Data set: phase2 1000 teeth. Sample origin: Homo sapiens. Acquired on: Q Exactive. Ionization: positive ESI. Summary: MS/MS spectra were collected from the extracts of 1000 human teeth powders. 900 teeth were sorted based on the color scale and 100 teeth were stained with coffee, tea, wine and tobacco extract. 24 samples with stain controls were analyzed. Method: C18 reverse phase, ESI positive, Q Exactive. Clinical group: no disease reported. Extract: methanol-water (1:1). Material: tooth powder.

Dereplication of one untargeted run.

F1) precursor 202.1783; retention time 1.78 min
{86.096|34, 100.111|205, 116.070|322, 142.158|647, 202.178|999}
Fragment formulas: 142.158 C9H20N+, 116.070 C5H10NO2+, 100.111 C6H14N+, 86.096 C5H12N+. Ion C11H24NO2+, likely [M+H]+ of C11H23NO2; structure open. Likely class: Carboxylic acids and derivatives. Estimated probability 0.95.

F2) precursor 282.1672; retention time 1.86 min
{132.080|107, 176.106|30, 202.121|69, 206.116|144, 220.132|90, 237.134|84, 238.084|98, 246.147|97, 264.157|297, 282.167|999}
Ion C15H24NO4+, likely [M+H]+ of C15H23NO4; structure open. Estimated probability 0.97.
Ranked candidates for C15H23NO4 [M+H]+: O=C(O)CCCCc1ccc(N(CCO)CCO)cc1 (in silico) (0.19) | other (0.81)

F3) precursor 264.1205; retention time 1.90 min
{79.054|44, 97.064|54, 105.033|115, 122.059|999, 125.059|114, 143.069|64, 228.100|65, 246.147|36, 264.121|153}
Fragments: 228.100 C14H14NO2+, 125.059 C7H9O2+, 122.059 C7H8NO+, 105.033 C7H5O+. Ion C14H18NO4+, likely [M+H]+ of C14H17NO4; structure open. Likely class: Benzene and substituted derivatives. Estimated probability 0.87.
